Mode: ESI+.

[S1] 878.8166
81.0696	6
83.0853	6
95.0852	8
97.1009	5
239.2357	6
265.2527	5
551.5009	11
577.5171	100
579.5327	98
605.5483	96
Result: Lipid: TG 52:1 (C55H104O6, [M+NH4]+).
Assigned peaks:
- 605.5483 C39H73O4+
- 579.5327 C37H71O4+
- 577.5171 C37H69O4+
- 551.5009 C35H67O4+
- 265.2527 C18H33O+
- 239.2357 C16H31O+
- 97.1009 C7H13+
- 95.0852 C7H11+
- 83.0853 C6H11+
- 81.0696 C6H9+

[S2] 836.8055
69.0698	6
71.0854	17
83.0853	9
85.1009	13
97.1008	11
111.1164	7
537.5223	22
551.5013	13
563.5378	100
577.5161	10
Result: Likely formula C53H102O5 ([M+NH4]+, ion C53H106NO5+). Likely class: Glycerolipids.
Assigned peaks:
- 563.5378 C37H71O3+
- 551.5013 C35H67O4+
- 537.5223 C35H69O3+
- 111.1164 C8H15+
- 97.1008 C7H13+
- 85.1009 C6H13+
- 83.0853 C6H11+
- 71.0854 C5H11+
- 69.0698 C5H9+

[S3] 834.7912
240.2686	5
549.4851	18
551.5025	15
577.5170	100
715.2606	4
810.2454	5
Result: Best ion formula, uncertain: C53H104NO5+.
Assigned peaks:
- 577.5170 C37H69O4+
- 551.5025 C35H67O4+
- 549.4851 C35H65O4+
- 240.2686 C16H34N+

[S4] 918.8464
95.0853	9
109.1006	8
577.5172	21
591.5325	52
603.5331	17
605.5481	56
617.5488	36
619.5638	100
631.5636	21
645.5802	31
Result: Lipid: TG 55:2 (C58H108O6, [M+NH4]+).
Assigned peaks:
- 645.5802 C42H77O4+
- 631.5636 C41H75O4+
- 619.5638 C40H75O4+
- 617.5488 C40H73O4+
- 605.5481 C39H73O4+
- 603.5331 C39H71O4+
- 591.5325 C38H71O4+
- 577.5172 C37H69O4+
- 109.1006 C8H13+
- 95.0853 C7H11+

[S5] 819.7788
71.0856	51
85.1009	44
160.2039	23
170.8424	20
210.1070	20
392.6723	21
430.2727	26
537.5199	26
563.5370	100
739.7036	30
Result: Best ion formula, uncertain: C53H103O5+.
Assigned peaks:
- 563.5370 C37H71O3+
- 85.1009 C6H13+
- 71.0856 C5H11+

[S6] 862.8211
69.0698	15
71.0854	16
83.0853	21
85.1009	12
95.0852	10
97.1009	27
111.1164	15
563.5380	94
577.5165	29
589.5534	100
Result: Likely formula C55H104O5 ([M+NH4]+, ion C55H108NO5+). Likely class: Glycerolipids.
Assigned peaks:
- 589.5534 C39H73O3+
- 577.5165 C37H69O4+
- 563.5380 C37H71O3+
- 111.1164 C8H15+
- 97.1009 C7H13+
- 95.0852 C7H11+
- 85.1009 C6H13+
- 83.0853 C6H11+
- 71.0854 C5H11+
- 69.0698 C5H9+

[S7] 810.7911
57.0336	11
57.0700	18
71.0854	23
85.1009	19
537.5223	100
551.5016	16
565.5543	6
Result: [M+NH4]+ of TG O-48:0, C51H100O5; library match, given at the level the spectrum supports. Class: ether triacylglycerol.
Assigned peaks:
- 565.5543 C37H73O3+
- 537.5223 C35H69O3+
- 85.1009 C6H13+
- 71.0854 C5H11+

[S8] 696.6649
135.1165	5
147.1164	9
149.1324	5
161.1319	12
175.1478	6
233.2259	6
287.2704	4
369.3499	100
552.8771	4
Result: Lipid: CE 20:1 (C47H82O2, [M+NH4]+).
Assigned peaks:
- 369.3499 C27H45+
- 233.2259 C17H29+
- 175.1478 C13H19+
- 161.1319 C12H17+
- 149.1324 C11H17+
- 147.1164 C11H15+
- 135.1165 C10H15+

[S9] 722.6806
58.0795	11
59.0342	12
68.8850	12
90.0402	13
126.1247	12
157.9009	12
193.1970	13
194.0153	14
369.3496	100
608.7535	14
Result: [M+NH4]+ of CE 22:2, C49H84O2 (rule-based lipid annotation).
Assigned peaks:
- 369.3496 C27H45+

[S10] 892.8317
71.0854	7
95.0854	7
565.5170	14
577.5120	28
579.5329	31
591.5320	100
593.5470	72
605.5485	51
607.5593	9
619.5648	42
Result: triacylglycerol; TG 53:1; C56H106O6; [M+NH4]+.
Assigned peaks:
- 619.5648 C40H75O4+
- 605.5485 C39H73O4+
- 593.5470 C38H73O4+
- 591.5320 C38H71O4+
- 579.5329 C37H71O4+
- 565.5170 C36H69O4+
- 95.0854 C7H11+
- 71.0854 C5H11+

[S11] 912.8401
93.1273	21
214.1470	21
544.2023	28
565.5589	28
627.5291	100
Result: Unassigned.

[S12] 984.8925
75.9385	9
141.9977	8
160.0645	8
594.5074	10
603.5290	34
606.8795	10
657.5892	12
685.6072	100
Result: [M+NH4]+ of TG 60:4, C63H114O6 (rule-based lipid annotation).
Assigned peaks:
- 594.5074 C36H68NO5+

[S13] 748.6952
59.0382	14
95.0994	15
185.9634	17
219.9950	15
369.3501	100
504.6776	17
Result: [M+NH4]+ of CE 24:3, C51H86O2 (rule-based lipid annotation). The chain is known only by its carbons and double bonds.
Assigned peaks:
- 369.3501 C27H45+

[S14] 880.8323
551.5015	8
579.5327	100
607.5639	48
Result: triacylglycerol; TG 52:0; C55H106O6; [M+NH4]+.
Assigned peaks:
- 607.5639 C39H75O4+
- 579.5327 C37H71O4+
- 551.5015 C35H67O4+

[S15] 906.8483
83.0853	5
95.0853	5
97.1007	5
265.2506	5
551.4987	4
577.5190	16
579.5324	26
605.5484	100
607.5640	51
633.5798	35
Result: Level 3: TG 54:1 | C57H108O6 | [M+NH4]+.
Assigned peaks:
- 633.5798 C41H77O4+
- 607.5640 C39H75O4+
- 605.5484 C39H73O4+
- 579.5324 C37H71O4+
- 577.5190 C37H69O4+
- 97.1007 C7H13+
- 95.0853 C7H11+
- 83.0853 C6H11+

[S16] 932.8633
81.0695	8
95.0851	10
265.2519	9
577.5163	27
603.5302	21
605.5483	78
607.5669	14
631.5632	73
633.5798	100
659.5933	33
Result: triacylglycerol; TG 56:2; C59H110O6; [M+NH4]+.
Assigned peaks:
- 659.5933 C43H79O4+
- 633.5798 C41H77O4+
- 631.5632 C41H75O4+
- 605.5483 C39H73O4+
- 603.5302 C39H71O4+
- 577.5163 C37H69O4+
- 265.2519 C18H33O+
- 95.0851 C7H11+
- 81.0695 C6H9+

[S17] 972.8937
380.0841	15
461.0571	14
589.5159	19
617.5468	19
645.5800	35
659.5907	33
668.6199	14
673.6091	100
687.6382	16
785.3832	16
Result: [M+NH4]+ of TG 59:3, C62H114O6 (rule-based lipid annotation).
Assigned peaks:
- 673.6091 C44H81O4+
- 645.5800 C42H77O4+
- 617.5468 C40H73O4+
- 589.5159 C38H69O4+

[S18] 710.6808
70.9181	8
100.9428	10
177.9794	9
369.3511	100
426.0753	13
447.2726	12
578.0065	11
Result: cholesteryl ester; CE 21:1; C48H84O2; [M+NH4]+. The chain is known only by its carbons and double bonds.
Assigned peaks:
- 369.3511 C27H45+

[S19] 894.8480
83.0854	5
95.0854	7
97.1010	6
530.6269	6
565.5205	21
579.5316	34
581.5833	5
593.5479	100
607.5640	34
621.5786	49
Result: [M+NH4]+ of TG 53:0, C56H108O6 (rule-based lipid annotation).
Assigned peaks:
- 621.5786 C40H77O4+
- 607.5640 C39H75O4+
- 593.5479 C38H73O4+
- 581.5833 C38H77O3+
- 579.5316 C37H71O4+
- 97.1010 C7H13+
- 95.0854 C7H11+
- 83.0854 C6H11+

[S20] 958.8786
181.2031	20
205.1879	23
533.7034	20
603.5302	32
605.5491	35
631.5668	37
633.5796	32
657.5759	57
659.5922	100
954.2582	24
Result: triacylglycerol; TG 58:3; C61H112O6; [M+NH4]+.
Assigned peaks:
- 633.5796 C41H77O4+
- 605.5491 C39H73O4+
- 603.5302 C39H71O4+

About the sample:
Sample origin: Homo sapiens
Instrument: Thermo Q Exactive Orbitrap
Genotype: THEM6 overexpression
Extract: butanol-methanol 1:1
Material: prostate cancer cells
Strain: CWR22res
This injection: condition: CWR22res_T6_OE; chromatography: Reversed phase; Acquity CSH C18 (100 x 2.1mm, 1.7um)
Dataset: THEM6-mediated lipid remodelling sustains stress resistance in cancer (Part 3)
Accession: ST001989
